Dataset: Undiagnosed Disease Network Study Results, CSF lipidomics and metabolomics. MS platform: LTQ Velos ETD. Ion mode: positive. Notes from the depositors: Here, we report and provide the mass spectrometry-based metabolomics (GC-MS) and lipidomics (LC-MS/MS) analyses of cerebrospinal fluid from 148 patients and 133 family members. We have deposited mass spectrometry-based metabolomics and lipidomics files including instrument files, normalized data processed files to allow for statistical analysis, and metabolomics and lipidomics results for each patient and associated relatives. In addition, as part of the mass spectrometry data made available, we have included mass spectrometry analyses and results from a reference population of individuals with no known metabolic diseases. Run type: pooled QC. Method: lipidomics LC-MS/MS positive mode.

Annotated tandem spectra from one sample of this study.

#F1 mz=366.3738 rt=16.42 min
TALL | 366.3741 [precursor]
MEDIUM | 95.0855 [C7H11+]	97.1012 [C7H13+]	100.0758 [C5H10NO+]	109.1014 [C8H13+]	111.1170 [C8H15+]	114.0916 [C6H12NO+]	128.1074 [C7H14NO+]	135.1174 [C10H15+]	149.1330 [C11H17+]	331.3373 [C24H43+]	349.3476 [C24H45O+]
SHORT | 142.1231 [C8H16NO+]	163.1487 [C12H19+]
Result: Ion C24H48NO+, likely [M+H]+ of C24H47NO; structure open. (p = 0.98)

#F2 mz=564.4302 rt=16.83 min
TALL | 120.9958 [C3H5O3S+]
MEDIUM | 102.9850 [C3H3O2S+]	193.0172 [C6H9O5S+]
Result: Ion formula C30H62NO6S+; adduct and structure open. (p = 0.92)

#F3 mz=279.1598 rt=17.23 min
TALL | 149.0239 [C8H5O3+]
SHORT | 279.1579 [precursor]
Result: Ion C16H23O4+, likely [M+H]+ of C16H22O4; structure open. (p = 0.96).
Possible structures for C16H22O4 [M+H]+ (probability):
Dibutyl phthalate, CCCCOC(=O)c1ccccc1C(=O)OCCCC (0.35)
Diisobutyl phthalate, CC(C)COC(=O)c1ccccc1C(=O)OCC(C)C (0.07)
Octyl hydrogen phthalate, CCCCCCCCOC(=O)c1ccccc1C(=O)O (0.06)
other (0.52)

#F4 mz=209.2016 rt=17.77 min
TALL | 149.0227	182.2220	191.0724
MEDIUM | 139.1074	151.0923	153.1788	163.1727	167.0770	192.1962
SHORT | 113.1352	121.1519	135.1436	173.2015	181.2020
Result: Unassigned.

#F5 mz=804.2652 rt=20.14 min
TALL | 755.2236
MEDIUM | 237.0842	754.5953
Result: No confident match or formula.

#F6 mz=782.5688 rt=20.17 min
TALL | 146.9823 [C2H5NaO4P+]	577.5214 [C37H69O4+]	599.5034
MEDIUM | 723.4966 [C39H73NaO8P+]
SHORT | 441.2397	467.2552 [C23H41NaO6P+]	782.5707 [precursor]
Result: [M+Na]+ of PC 34:1, C42H82NO8P. (p = 0.97)

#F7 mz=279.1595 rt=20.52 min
TALL | 149.0239 [C8H5O3+]
SHORT | 279.1590 [precursor]
Result: Ion C16H23O4+, likely [M+H]+ of C16H22O4; structure open. (p = 0.93).
Possible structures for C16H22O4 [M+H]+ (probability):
Diisobutyl phthalate, CC(C)COC(=O)c1ccccc1C(=O)OCC(C)C (0.30)
Dibutyl phthalate, CCCCOC(=O)c1ccccc1C(=O)OCCCC (0.07)
Octyl hydrogen phthalate, CCCCCCCCOC(=O)c1ccccc1C(=O)O (0.07)
other (0.56)

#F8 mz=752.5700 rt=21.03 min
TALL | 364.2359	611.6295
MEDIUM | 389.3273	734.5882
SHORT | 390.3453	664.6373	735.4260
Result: Unknown.

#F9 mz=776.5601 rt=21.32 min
TALL | 385.2749 [C25H37O3+]
MEDIUM | 294.3165 [C20H40N+]	392.2937 [C20H43NO4P+]
SHORT | 91.0542 [C7H7+]	93.0699 [C7H9+]	95.0856 [C7H11+]	105.0700 [C8H9+]	107.0857 [C8H11+]	119.0858 [C9H11+]	121.1016	131.0860 [C10H11+]	133.1016 [C10H13+]	145.1017 [C11H13+]	184.0740 [C5H15NO4P+]
Result: Ion formula C45H79NO7P+; adduct and structure open. (p = 1.00)

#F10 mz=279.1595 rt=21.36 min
TALL | 149.0238 [C8H5O3+]
SHORT | 181.0254	279.1570 [precursor]
Result: Ion C16H23O4+, likely [M+H]+ of C16H22O4; structure open. (p = 0.96).
Possible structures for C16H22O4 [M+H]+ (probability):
Dibutyl phthalate, CCCCOC(=O)c1ccccc1C(=O)OCCCC (0.35)
Octyl hydrogen phthalate, CCCCCCCCOC(=O)c1ccccc1C(=O)O (0.06)
Diisobutyl phthalate, CC(C)COC(=O)c1ccccc1C(=O)OCC(C)C (0.06)
other (0.53)

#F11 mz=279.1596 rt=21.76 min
TALL | 149.0238 [C8H5O3+]
SHORT | 279.1559
Result: Ion C16H23O4+, likely [M+H]+ of C16H22O4; structure open. (p = 0.94).
Possible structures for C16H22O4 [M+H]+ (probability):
Dibutyl phthalate, CCCCOC(=O)c1ccccc1C(=O)OCCCC (0.35)
Diisobutyl phthalate, CC(C)COC(=O)c1ccccc1C(=O)OCC(C)C (0.07)
Octyl hydrogen phthalate, CCCCCCCCOC(=O)c1ccccc1C(=O)O (0.06)
other (0.52)

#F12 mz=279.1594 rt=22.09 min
TALL | 149.0238 [C8H5O3+]
SHORT | 279.1578 [precursor]
Result: Ion C16H23O4+, likely [M+H]+ of C16H22O4; structure open. (p = 0.96).
Possible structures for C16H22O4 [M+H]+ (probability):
Dibutyl phthalate, CCCCOC(=O)c1ccccc1C(=O)OCCCC (0.35)
Octyl hydrogen phthalate, CCCCCCCCOC(=O)c1ccccc1C(=O)O (0.06)
Diisobutyl phthalate, CC(C)COC(=O)c1ccccc1C(=O)OCC(C)C (0.06)
other (0.53)

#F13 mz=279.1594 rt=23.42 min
TALL | 149.0238 [C8H5O3+]
Result: Ion C16H23O4+, likely [M+H]+ of C16H22O4; structure open. Likely class: Benzene and substituted derivatives. (p = 0.96).
Possible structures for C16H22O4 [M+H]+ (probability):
Dibutyl phthalate, CCCCOC(=O)c1ccccc1C(=O)OCCCC (0.30)
Octyl hydrogen phthalate, CCCCCCCCOC(=O)c1ccccc1C(=O)O (0.06)
Diisobutyl phthalate, CC(C)COC(=O)c1ccccc1C(=O)OCC(C)C (0.06)
other (0.58)

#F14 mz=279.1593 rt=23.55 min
TALL | 149.0238 [C8H5O3+]
SHORT | 279.1573 [precursor]
Result: Ion C16H23O4+, likely [M+H]+ of C16H22O4; structure open. Likely class: Benzene and substituted derivatives. (p = 0.95).
Possible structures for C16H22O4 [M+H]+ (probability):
Dibutyl phthalate, CCCCOC(=O)c1ccccc1C(=O)OCCCC (0.28)
Octyl hydrogen phthalate, CCCCCCCCOC(=O)c1ccccc1C(=O)O (0.06)
Diisobutyl phthalate, CC(C)COC(=O)c1ccccc1C(=O)OCC(C)C (0.06)
other (0.60)

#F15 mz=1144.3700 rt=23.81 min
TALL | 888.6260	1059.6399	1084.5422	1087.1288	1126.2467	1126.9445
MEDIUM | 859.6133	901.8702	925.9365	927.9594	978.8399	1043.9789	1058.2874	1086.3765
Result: Not annotated.

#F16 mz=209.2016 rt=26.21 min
TALL | 209.2020 [precursor]
MEDIUM | 100.1122 [C6H14N+]	182.1910 [C12H24N+]
SHORT | 110.0967	124.1125 [C8H14N+]	139.1235 [C8H15N2+]	152.1440 [C10H18N+]	153.1392 [C9H17N2+]	166.1594 [C11H20N+]
Result: Ion C13H25N2+, likely [M+H]+ of C13H24N2; structure open. (p = 0.82)

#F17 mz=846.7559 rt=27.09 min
TALL | 547.4741 [C35H63O4+]	549.4899 [C35H65O4+]	573.4901 [C37H65O4+]	575.5054 [C37H67O4+]
MEDIUM | 95.0856 [C7H11+]	109.1015 [C8H13+]	121.1015 [C9H13+]	123.1173 [C9H15+]	135.1174 [C10H15+]	237.2222 [C16H29O+]	263.2379 [C18H31O+]	601.5214 [C39H69O4+]
SHORT | 97.1013 [C7H13+]	265.2535 [C18H33O+]
Result: Level 3: TG 50:3 | C53H96O6 | [M+NH4]+.

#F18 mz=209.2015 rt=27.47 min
TALL | 209.2018 [precursor]
MEDIUM | 100.1122 [C6H14N+]	182.1910 [C12H24N+]
SHORT | 110.0968	124.1125 [C8H14N+]	139.1235 [C8H15N2+]	152.1439 [C10H18N+]	153.1391 [C9H17N2+]	166.1595 [C11H20N+]
Result: Ion C13H25N2+, likely [M+H]+ of C13H24N2; structure open. (p = 0.82)

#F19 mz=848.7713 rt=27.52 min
TALL | 549.4896 [C35H65O4+]	575.5051 [C37H67O4+]	577.5209 [C37H69O4+]
MEDIUM | 95.0856 [C7H11+]	109.1014 [C8H13+]	121.1015 [C9H13+]	135.1173 [C10H15+]	265.2534 [C18H33O+]	550.4929	603.5367 [C39H71O4+]
SHORT | 97.1013 [C7H13+]	123.1171 [C9H15+]	237.2222 [C16H29O+]	576.5099
Result: Lipid: TG 50:2 (C53H98O6, [M+NH4]+).

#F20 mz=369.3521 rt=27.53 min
TALL | 369.3527 [precursor]
MEDIUM | 135.1173 [C10H15+]	147.1174 [C11H15+]	161.1330 [C12H17+]
SHORT | 95.0856 [C7H11+]	109.1014 [C8H13+]	149.1329 [C11H17+]	175.1487 [C13H19+]	189.1645 [C14H21+]	203.1802 [C15H23+]	215.1801 [C16H23+]	243.2115 [C18H27+]	257.2272 [C19H29+]	259.2428 [C19H31+]
Result: Ion formula C27H45+; adduct and structure open. Likely class: Steroids and steroid derivatives. (p = 1.00)

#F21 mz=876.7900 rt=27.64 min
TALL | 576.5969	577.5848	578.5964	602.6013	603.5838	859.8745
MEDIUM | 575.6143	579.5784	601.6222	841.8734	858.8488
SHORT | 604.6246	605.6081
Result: No annotation.

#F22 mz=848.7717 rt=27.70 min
TALL | 551.5050 [C35H67O4+]	575.5051 [C37H67O4+]
MEDIUM | 95.0856 [C7H11+]	109.1014 [C8H13+]	123.1172 [C9H15+]	239.2377 [C16H31O+]	549.4897 [C35H65O4+]	577.5208 [C37H69O4+]
SHORT | 97.1013 [C7H13+]	121.1014 [C9H13+]	135.1172 [C10H15+]	263.2378 [C18H31O+]	313.2748 [C19H37O3+]	603.5377 [C39H71O4+]
Result: [M+NH4]+ of TG 50:2, C53H98O6 (rule-based lipid annotation).

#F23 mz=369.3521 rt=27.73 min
TALL | 369.3529 [precursor]
MEDIUM | 135.1173 [C10H15+]	147.1174 [C11H15+]	161.1331 [C12H17+]
SHORT | 95.0856 [C7H11+]	109.1014 [C8H13+]	149.1330 [C11H17+]	175.1487 [C13H19+]	189.1646 [C14H21+]	215.1801 [C16H23+]	233.2274 [C17H29+]	243.2116 [C18H27+]	259.2430 [C19H31+]	287.2743 [C21H35+]
Result: Ion formula C27H45+; adduct and structure open. (p = 1.00)

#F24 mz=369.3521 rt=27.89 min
TALL | 369.3526 [precursor]
MEDIUM | 135.1173 [C10H15+]	147.1173 [C11H15+]	161.1329 [C12H17+]
SHORT | 95.0855 [C7H11+]	109.1014 [C8H13+]	149.1329 [C11H17+]	175.1486 [C13H19+]	189.1645 [C14H21+]	203.1801 [C15H23+]	215.1801 [C16H23+]	243.2114 [C18H27+]	257.2270 [C19H29+]	259.2429 [C19H31+]
Result: Ion formula C27H45+; adduct and structure open. (p = 1.00)

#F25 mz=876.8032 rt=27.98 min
TALL | 577.5211 [C37H69O4+]	603.5369 [C39H71O4+]
MEDIUM | 95.0856 [C7H11+]	265.2535 [C18H33O+]
SHORT | 97.1013 [C7H13+]	109.1015 [C8H13+]	111.1171	121.1015 [C9H13+]	123.1172 [C9H15+]	135.1174 [C10H15+]	149.1331	239.2376 [C16H31O+]	247.2428 [C18H31+]	339.2906
Result: Lipid: TG 52:2 (C55H102O6, [M+NH4]+). Sum composition; the individual chains are not resolved.

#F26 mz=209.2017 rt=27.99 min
TALL | 209.2020 [precursor]
MEDIUM | 100.1122 [C6H14N+]
SHORT | 124.1124 [C8H14N+]	139.1236 [C8H15N2+]	152.1440 [C10H18N+]	153.1392 [C9H17N2+]	166.1598 [C11H20N+]	182.1911 [C12H24N+]
Result: Ion C13H25N2+, likely [M+H]+ of C13H24N2; structure open. (p = 0.82)

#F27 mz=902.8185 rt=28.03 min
TALL | 603.5374 [C39H71O4+]
MEDIUM | 95.0857 [C7H11+]	265.2536 [C18H33O+]	604.5404	605.5526 [C39H73O4+]
SHORT | 97.1013 [C7H13+]	109.1015 [C8H13+]	121.1016 [C9H13+]	123.1173 [C9H15+]	135.1174 [C10H15+]	149.1330 [C11H17+]	247.2432 [C18H31+]	339.2909 [C21H39O3+]	601.5227 [C39H69O4+]
Result: [M+NH4]+ of TG 54:3, C57H104O6 (rule-based lipid annotation).

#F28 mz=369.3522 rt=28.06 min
TALL | 369.3527 [precursor]
MEDIUM | 135.1173 [C10H15+]	147.1174 [C11H15+]	161.1329 [C12H17+]
SHORT | 95.0855 [C7H11+]	109.1014 [C8H13+]	149.1329 [C11H17+]	175.1486 [C13H19+]	203.1801 [C15H23+]	215.1800 [C16H23+]	243.2115 [C18H27+]	257.2271 [C19H29+]	259.2427 [C19H31+]	287.2742 [C21H35+]
Result: Ion formula C27H45+; adduct and structure open. (p = 1.00)

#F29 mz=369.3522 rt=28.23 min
TALL | 369.3532 [precursor]
MEDIUM | 109.1015 [C8H13+]	135.1175 [C10H15+]	147.1176 [C11H15+]	149.1331 [C11H17+]	161.1332 [C12H17+]	175.1488 [C13H19+]
SHORT | 95.0857 [C7H11+]	189.1647 [C14H21+]	203.1804 [C15H23+]	215.1804 [C16H23+]	243.2118 [C18H27+]	257.2274 [C19H29+]	259.2432 [C19H31+]
Result: Ion formula C27H45+; adduct and structure open. Likely class: Steroids and steroid derivatives. (p = 1.00)

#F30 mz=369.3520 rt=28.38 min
TALL | 369.3530 [precursor]
MEDIUM | 135.1174 [C10H15+]	147.1175 [C11H15+]	161.1331 [C12H17+]
SHORT | 109.1015 [C8H13+]	149.1330 [C11H17+]	175.1488 [C13H19+]	189.1645 [C14H21+]	203.1803 [C15H23+]	215.1801 [C16H23+]	243.2116 [C18H27+]	257.2273 [C19H29+]	259.2431 [C19H31+]	287.2744 [C21H35+]
Result: Ion formula C27H45+; adduct and structure open. (p = 1.00)
